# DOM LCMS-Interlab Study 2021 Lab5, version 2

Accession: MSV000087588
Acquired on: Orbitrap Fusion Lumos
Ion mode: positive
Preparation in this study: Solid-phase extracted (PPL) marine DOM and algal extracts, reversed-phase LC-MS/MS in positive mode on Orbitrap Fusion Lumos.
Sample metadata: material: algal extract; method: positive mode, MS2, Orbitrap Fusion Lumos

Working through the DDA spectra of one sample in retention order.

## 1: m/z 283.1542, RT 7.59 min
{"mz_values": [57.0697, 67.0539, 69.0696, 73.0280, 81.0695, 89.0594, 93.0695, 95.0487, 95.0851, 105.0697, 107.0850, 109.0645, 109.1009, 111.0434, 111.0800, 119.0337, 119.0852, 121.1008, 123.0802, 131.0853, 137.0959, 145.1007, 149.0957, 162.0739, 163.1114, 165.1271, 205.1222, 208.8832, 231.8987, 236.8777, 241.8839, 247.1327, 259.8949, 265.1432, 265.1797, 283.1524], "intensity_values": [19, 18, 17, 30, 34, 14, 22, 27, 20, 16, 19, 20, 23, 14, 19, 14, 18, 25, 16, 15, 15, 22, 13, 14, 16, 100, 16, 31, 24, 22, 14, 22, 14, 57, 16, 60], "ion": ["C4H9+", "C5H7+", "C5H9+", "C3H5O2+", "C6H9+", "C4H9O2+ loss of C11H14O3", "C7H9+ loss of C8H14O5", "C6H7O+ loss of C9H16O4", "C7H11+ loss of C8H12O5", "C8H9+ loss of C7H14O5", "C8H11+ loss of C7H12O5", "C7H9O+ loss of C8H14O4", "C8H13+ loss of C7H10O5", "C6H7O2+ loss of C9H16O3", "C7H11O+ loss of C8H12O4", "C4H7O4+ loss of C11H16O", "C9H11+ loss of C6H12O5", "C9H13+ loss of C6H10O5", "C8H11O+ loss of C7H12O4", "C10H11+ loss of C5H12O5", "C9H13O+ loss of C6H10O4", "C11H13+ loss of C4H10O5", "C10H13O+ loss of C5H10O4", "", "C11H15O+ loss of C4H8O4", "C11H17O+ loss of C4H6O4", "C13H17O2+ loss of C2H6O3", "", "", "", "", "C15H19O3+ loss of 2 H2O", "", "C15H21O4+ loss of H2O", "", "precursor"]}
Annotation: Likely formula C15H22O5 ([M+H]+, ion C15H23O5+).

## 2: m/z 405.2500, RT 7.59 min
{"mz_values": [137.0457, 387.2391, 405.2498], "intensity_values": [100, 46, 33], "ion": ["C5H5N4O+", "C21H31N4O3+ loss of H2O", "precursor"]}
Annotation: Likely formula C21H32N4O4 ([M+H]+, ion C21H33N4O4+).
Candidates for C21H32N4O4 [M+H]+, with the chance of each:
  0.07 O=C(O)CCCCCCCCCCCCCCC(=O)n1cnc2c(=O)[nH]cnc21 (in silico)
  0.03 CCCCCCC(C(=O)CCCCCCCC(=O)O)n1cnc2c(=O)[nH]cnc21 (in silico)
  0.90 other

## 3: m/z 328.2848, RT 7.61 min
{"mz_values": [109.1011, 142.1590, 154.1227, 186.1489, 328.2849], "intensity_values": [5, 18, 32, 100, 5], "ion": ["C8H13+", "C9H20N+ loss of C10H18O3", "C9H16NO+ loss of C10H22O2", "C10H20NO2+ loss of C9H18O", "precursor"]}
Annotation: Ion formula probably C19H38NO3+.

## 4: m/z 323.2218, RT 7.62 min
{"mz_values": [67.0540, 79.0539, 81.0696, 93.0697, 95.0489, 95.0853, 97.0645, 97.1009, 99.0801, 105.0697, 107.0853, 109.0646, 109.1010, 111.0803, 119.0854, 121.1010, 123.0802, 125.0959, 131.0854, 133.1010, 135.0802, 135.1166, 137.0960, 145.1010, 147.0803, 149.0959, 153.1272, 161.0959, 163.1116, 165.0909, 177.1271, 273.1848, 287.1641, 291.1953, 305.1744, 323.2218], "intensity_values": [32, 25, 100, 36, 81, 35, 18, 15, 23, 16, 31, 85, 23, 15, 17, 27, 40, 21, 17, 19, 16, 21, 16, 19, 17, 20, 21, 15, 23, 17, 14, 30, 14, 63, 36, 60], "ion": ["C5H7+", "C6H7+", "C6H9+", "C7H9+", "C6H7O+", "C7H11+", "C6H9O+", "C7H13+", "C6H11O+", "C8H9+", "C8H11+", "C7H9O+", "C8H13+", "C7H11O+", "C9H11+", "C9H13+", "C8H11O+", "C8H13O+ loss of C11H18O3", "C10H11+ loss of C9H20O4", "C10H13+ loss of C9H18O4", "C9H11O+ loss of C10H20O3", "C10H15+ loss of C9H16O4", "C9H13O+ loss of C10H18O3", "C11H13+ loss of C8H18O4", "C10H11O+ loss of C9H20O3", "C10H13O+ loss of C9H18O3", "C10H17O+ loss of C9H14O3", "C11H13O+ loss of C8H18O3", "C11H15O+ loss of C8H16O3", "C10H13O2+ loss of C9H18O2", "C12H17O+ loss of C7H14O3", "C18H25O2+ loss of CH6O2", "", "C18H27O3+ loss of CH4O", "", "precursor"]}
Annotation: Ion formula C19H31O4+; adduct and structure open.

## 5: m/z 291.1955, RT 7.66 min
{"mz_values": [57.0334, 67.0540, 69.0696, 79.0539, 81.0696, 91.0540, 93.0696, 95.0489, 95.0852, 105.0697, 107.0489, 107.0852, 109.0645, 109.1009, 117.0694, 119.0852, 121.0645, 121.1008, 123.0802, 131.0853, 133.1010, 135.0802, 145.1009, 147.0802, 147.1165, 149.0959, 157.1010, 159.1165, 161.0959, 163.1114, 171.1165, 175.1114, 217.1583, 245.1896, 273.1846, 291.1951], "intensity_values": [6, 9, 6, 10, 15, 8, 13, 6, 11, 9, 7, 11, 14, 10, 6, 17, 6, 9, 7, 13, 10, 11, 13, 12, 6, 22, 7, 8, 11, 7, 6, 6, 6, 6, 45, 100], "ion": ["", "C5H7+", "C5H9+", "C6H7+", "C6H9+", "C7H7+", "C7H9+ loss of C11H18O3", "C6H7O+ loss of C12H20O2", "C7H11+ loss of C11H16O3", "C8H9+ loss of C10H18O3", "C7H7O+ loss of C11H20O2", "C8H11+ loss of C10H16O3", "C7H9O+ loss of C11H18O2", "C8H13+ loss of C10H14O3", "C9H9+ loss of C9H18O3", "C9H11+ loss of C9H16O3", "C8H9O+ loss of C10H18O2", "C9H13+ loss of C9H14O3", "C8H11O+ loss of C10H16O2", "C10H11+ loss of C8H16O3", "C10H13+ loss of C8H14O3", "C9H11O+ loss of C9H16O2", "C11H13+ loss of C7H14O3", "C10H11O+ loss of C8H16O2", "C11H15+ loss of C7H12O3", "C10H13O+ loss of C8H14O2", "C12H13+ loss of C6H14O3", "C12H15+ loss of C6H12O3", "C11H13O+ loss of C7H14O2", "C11H15O+ loss of C7H12O2", "C13H15+ loss of C5H12O3", "", "", "C17H25O+ loss of CH2O2", "C18H25O2+ loss of H2O", "precursor"]}
Annotation: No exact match. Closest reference: FA 18:2;O3 ([M+H-2H2O]+ 293.2111), shifted by -2.0157 (-H2). Ion formula C18H27O3+. The formula is firmer than the structure. May be an in-source fragment of 4.
